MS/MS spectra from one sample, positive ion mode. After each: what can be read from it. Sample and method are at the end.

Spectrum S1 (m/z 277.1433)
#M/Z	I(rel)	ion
119.0854	145	C9H11+ (loss of C7H10O4)
138.0912	187
159.1169	117	C12H15+ (loss of C4H6O4)
161.0960	137	C11H13O+ (loss of C5H8O3)
171.1168	199	C13H15+ (loss of C3H6O4)
173.0960	127	C12H13O+ (loss of C4H8O3)
175.1118	140	C12H15O+ (loss of C4H6O3)
185.1324	125	C14H17+ (loss of C2H4O4)
189.1274	183	C13H17O+ (loss of C3H4O3)
199.1113	142	C14H15O+ (loss of C2H6O3)
213.1274	205	C15H17O+ (loss of CH2O2 + H2O)
217.1222	215	C14H17O2+ (loss of C2H4O2)
230.9570	130
231.1377	271	C15H19O2+ (loss of CH2O2)
241.1218	130	C16H17O2+ (loss of 2 H2O)
259.1318	350	C16H19O3+ (loss of H2O)
260.1283	157
277.1443	999	precursor
ID: The ion is C16H21O4+. Confidence 0.99. Retention 5.8 min.

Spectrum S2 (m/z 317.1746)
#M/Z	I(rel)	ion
93.0698	40	C7H9+
95.0855	47	C7H11+
119.0856	45	C9H11+ (loss of C10H14O4)
121.0648	999	C8H9O+ (loss of C11H16O3)
135.0802	71	C9H11O+ (loss of C10H14O3)
147.0804	205	C10H11O+ (loss of C9H14O3)
161.0959	47	C11H13O+ (loss of C8H12O3)
171.0802	66	C12H11O+ (loss of C7H14O3)
173.0961	165	C12H13O+ (loss of C7H12O3)
199.1118	62	C14H15O+ (loss of C5H10O3)
213.1274	68
231.1380	46
239.1433	94
253.1589	52
257.1535	58	C17H21O2+ (loss of C2H4O2)
281.1536	94	C19H21O2+ (loss of 2 H2O)
299.1640	139	C19H23O3+ (loss of H2O)
317.1753	624	precursor
ID: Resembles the [M+H]+ spectrum of testolactone (CC12CCC3C(CC=C4CC(=O)C=CC43C)C1CCC(=O)O2, m/z 301.1798); the precursor differs by +O. 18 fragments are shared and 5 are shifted. Likely C19H24O4, observed as [M+H]+. Treat the relationship as a lead only. Retention 5.8 min.

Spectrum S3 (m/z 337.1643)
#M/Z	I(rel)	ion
109.0647	132	C7H9O+
149.0964	118	C10H13O+ (loss of C8H12O5)
157.1010	124	C12H13+ (loss of C6H12O6)
161.0957	124	C11H13O+ (loss of C7H12O5)
171.1168	134	C13H15+ (loss of C5H10O6)
173.0962	120	C12H13O+ (loss of C6H12O5)
213.1278	132	C15H17O+ (loss of C3H8O5)
217.1224	118	C14H17O2+ (loss of C4H8O4)
231.1388	158	C15H19O2+ (loss of C3H6O4)
259.1332	164	C16H19O3+ (loss of C2H6O3)
273.1487	226	C17H21O3+ (loss of CH2O2 + H2O)
291.1581	137	C17H23O4+ (loss of CH2O2)
301.1436	226	C18H21O4+ (loss of 2 H2O)
301.1799	169
319.1541	413	C18H23O5+ (loss of H2O)
319.1910	151
320.1540	180
337.1630	999	precursor
ID: C18H25O6+; most likely C18H24O6 as [M+H]+. No structure assigned. Confidence 0.89. Retention 5.8 min.

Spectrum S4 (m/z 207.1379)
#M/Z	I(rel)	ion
105.0699	60	C8H9+ (loss of C5H10O2)
107.0855	37	C8H11+ (loss of C5H8O2)
109.0648	31	C7H9O+ (loss of C6H10O)
119.0855	54	C9H11+ (loss of C4H8O2)
123.0804	59	C8H11O+ (loss of C5H8O)
133.0648	34	C9H9O+ (loss of C4H10O)
143.0855	30	C11H11+ (loss of C2H8O2)
145.1011	34	C11H13+ (loss of C2H6O2)
147.0805	39	C10H11O+ (loss of C3H8O)
147.1167	62	C11H15+ (loss of C2H4O2)
149.0961	525	C10H13O+ (loss of C3H6O)
161.0959	31	C11H13O+ (loss of C2H6O)
161.1325	68	C12H17+ (loss of CH2O2)
165.1273	45	C11H17O+ (loss of C2H2O)
171.1168	110	C13H15+ (loss of 2 H2O)
189.0917	32
189.1272	329	C13H17O+ (loss of H2O)
207.1378	999	precursor
ID: C13H19O2+; most likely C13H18O2 as [M+H]+. No structure assigned. Confidence 0.79. Retention 5.8 min.
Possible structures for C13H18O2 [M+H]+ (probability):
- 4-Oxo-b-ionone, CC(=O)C=CC1=C(C)C(=O)CCC1(C)C, p=7%
- CC1=CCC2(O1)C(C)=CC(=O)CC2(C)C, p=6%
- 3,5,5-trimethyl-4-[(E)-3-oxobut-1-enyl]cyclohex-3-en-1-one, CC(=O)C=CC1=C(C)CC(=O)CC1(C)C, p=5%
- not listed, p=82%

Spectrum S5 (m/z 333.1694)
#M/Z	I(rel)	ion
119.0853	66	C9H11+
135.0804	74	C9H11O+ (loss of C10H14O4)
145.1011	71	C11H13+ (loss of C8H12O5)
157.1014	78	C12H13+ (loss of C7H12O5)
161.0961	69	C11H13O+ (loss of C8H12O4)
171.1171	76	C13H15+ (loss of C6H10O5)
185.1325	74	C14H17+ (loss of C5H8O5)
187.1109	69	C13H15O+ (loss of C6H10O4)
227.1431	87	C16H19O+ (loss of C3H6O4)
241.1589	72	C17H21O+ (loss of C2H4O4)
255.1379	102	C17H19O2+ (loss of C2H6O3)
269.1536	149	C18H21O2+ (loss of CH2O2 + H2O)
273.1492	79	C17H21O3+ (loss of C2H4O2)
287.1642	117	C18H23O3+ (loss of CH2O2)
297.1488	178	C19H21O3+ (loss of 2 H2O)
315.1595	286	C19H23O4+ (loss of H2O)
315.1955	73
333.1691	999	precursor
ID: The ion is C19H25O5+. Confidence 1.00. Retention 5.9 min.

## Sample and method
Source given for the study: environmental samples
Mass spectrometer: Q Exactive
This injection: method: C18 reverse phase, Q Exactive, positive ESI; extract: solid phase extraction (PPL), methanol; material: dissolved organic matter from seawater (PPL extract); setting: oxycline
Data set: Lab ETNP 2017 and 2018
Repository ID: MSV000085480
